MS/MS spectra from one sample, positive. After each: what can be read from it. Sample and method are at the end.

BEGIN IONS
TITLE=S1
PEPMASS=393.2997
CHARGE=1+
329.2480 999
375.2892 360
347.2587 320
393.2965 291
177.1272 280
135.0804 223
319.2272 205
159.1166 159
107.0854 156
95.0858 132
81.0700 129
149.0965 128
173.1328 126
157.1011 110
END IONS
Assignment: Ion formula C24H41O4+; adduct and structure open. It comes off at 525 s.
Fragment ions: 393.2965 C24H41O4+ precursor; 375.2892 C24H39O3+ (H2O lost); 347.2587 C22H35O3+ (C2H6O lost); 329.2480 C22H33O2+ (C2H8O2 lost); 319.2272 C20H31O3+ (C4H10O lost); 177.1272 C12H17O+; 173.1328 C13H17+; 159.1166 C12H15+; 157.1011 C12H13+; 149.0965 C10H13O+; 135.0804 C9H11O+; 107.0854 C8H11+; 95.0858 C7H11+; 81.0700 C6H9+

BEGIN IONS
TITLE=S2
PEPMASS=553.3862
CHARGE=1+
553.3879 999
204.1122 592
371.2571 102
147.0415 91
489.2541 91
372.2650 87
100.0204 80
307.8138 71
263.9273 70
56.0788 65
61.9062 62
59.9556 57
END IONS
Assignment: No annotation. It comes off at 524 s.

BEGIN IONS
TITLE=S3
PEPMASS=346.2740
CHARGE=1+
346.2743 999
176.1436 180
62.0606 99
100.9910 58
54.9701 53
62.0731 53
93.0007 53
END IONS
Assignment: Level 3: NAE 20:5 | C22H35NO2 | [M+H]+. It comes off at 515 s.
Fragment ions: 346.2743 C22H36NO2+ precursor; 176.1436 C12H18N+; 62.0606 C2H8NO+

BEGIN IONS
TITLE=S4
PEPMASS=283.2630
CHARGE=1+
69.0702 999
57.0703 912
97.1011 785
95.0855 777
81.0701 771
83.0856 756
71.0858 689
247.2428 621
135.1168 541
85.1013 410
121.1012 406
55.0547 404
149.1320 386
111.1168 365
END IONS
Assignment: Ion C18H35O2+, likely [M+H]+ of C18H34O2; structure open. It comes off at 504 s.
Fragment ions: 247.2428 C18H31+ (2 H2O lost); 149.1320 C11H17+; 135.1168 C10H15+; 121.1012 C9H13+; 111.1168 C8H15+; 97.1011 C7H13+; 95.0855 C7H11+; 85.1013 C6H13+; 83.0856 C6H11+; 81.0701 C6H9+; 71.0858 C5H11+; 69.0702 C5H9+; 57.0703 C4H9+; 55.0547 C4H7+

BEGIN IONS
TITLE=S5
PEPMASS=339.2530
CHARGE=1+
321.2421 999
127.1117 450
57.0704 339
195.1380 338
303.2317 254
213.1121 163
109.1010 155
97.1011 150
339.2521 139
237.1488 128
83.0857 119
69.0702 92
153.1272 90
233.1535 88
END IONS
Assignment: Ion C20H35O4+, likely [M+H]+ of C20H34O4; structure open. It comes off at 512 s.
Fragment ions: 339.2521 C20H35O4+ precursor; 321.2421 C20H33O3+ (H2O lost); 303.2317 C20H31O2+ (2 H2O lost); 237.1488 C14H21O3+; 213.1121 C11H17O4+; 195.1380 C12H19O2+; 153.1272 C10H17O+; 127.1117 C8H15O+; 109.1010 C8H13+; 97.1011 C7H13+; 83.0857 C6H11+; 69.0702 C5H9+; 57.0704 C4H9+
Structure candidates for C20H34O4 [M+H]+, most likely first: CCCCCCCC(O)=C1C(=O)CC(CCCCCCC)OC1=O (in silico), p=0.14; CCCCCCCCCC(O)=C1C(=O)CC(CCCCC)OC1=O (in silico), p=0.03; other, p=0.83

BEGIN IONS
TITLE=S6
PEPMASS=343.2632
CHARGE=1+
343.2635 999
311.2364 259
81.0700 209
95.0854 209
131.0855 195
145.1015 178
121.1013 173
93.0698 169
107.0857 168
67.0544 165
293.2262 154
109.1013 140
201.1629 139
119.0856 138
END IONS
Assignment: Best ion formula, uncertain: C23H35O2+. It comes off at 519 s.
Fragment ions: 343.2635 C23H35O2+ precursor; 311.2364 C22H31O+ (CH4O lost); 293.2262 C22H29+ (CH6O2 lost); 201.1629 C15H21+; 145.1015 C11H13+; 131.0855 C10H11+; 121.1013 C9H13+; 119.0856 C9H11+; 109.1013 C8H13+; 107.0857 C8H11+; 95.0854 C7H11+; 93.0698 C7H9+; 81.0700 C6H9+; 67.0544 C5H7+

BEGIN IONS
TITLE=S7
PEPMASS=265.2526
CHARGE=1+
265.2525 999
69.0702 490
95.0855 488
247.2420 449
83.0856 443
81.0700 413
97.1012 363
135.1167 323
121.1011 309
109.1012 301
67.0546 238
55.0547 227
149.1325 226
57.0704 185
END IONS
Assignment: Ion formula C18H33O+; adduct and structure open. Likely class: Fatty Acyls. It comes off at 505 s.
Fragment ions: 265.2525 C18H33O+ precursor; 247.2420 C18H31+ (H2O lost); 149.1325 C11H17+; 135.1167 C10H15+; 121.1011 C9H13+; 109.1012 C8H13+; 97.1012 C7H13+; 95.0855 C7H11+; 83.0856 C6H11+; 81.0700 C6H9+; 69.0702 C5H9+; 67.0546 C5H7+; 57.0704 C4H9+; 55.0547 C4H7+

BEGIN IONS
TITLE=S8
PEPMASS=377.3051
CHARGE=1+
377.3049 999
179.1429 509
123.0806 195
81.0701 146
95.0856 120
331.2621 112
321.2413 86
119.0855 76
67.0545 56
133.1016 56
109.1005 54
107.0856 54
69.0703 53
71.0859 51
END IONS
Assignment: Ion formula C24H41O3+; adduct and structure open. Likely class: Fatty Acyls. It comes off at 522 s.
Fragment ions: 377.3049 C24H41O3+ precursor; 331.2621 C22H35O2+ (C2H6O lost); 179.1429 C12H19O+; 133.1016 C10H13+; 123.0806 C8H11O+; 119.0855 C9H11+; 109.1005 C8H13+; 107.0856 C8H11+; 95.0856 C7H11+; 81.0701 C6H9+; 71.0859 C5H11+; 69.0703 C5H9+; 67.0545 C5H7+

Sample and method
Source given for the study: environmental samples
Mass spectrometer: Q Exactive
Method: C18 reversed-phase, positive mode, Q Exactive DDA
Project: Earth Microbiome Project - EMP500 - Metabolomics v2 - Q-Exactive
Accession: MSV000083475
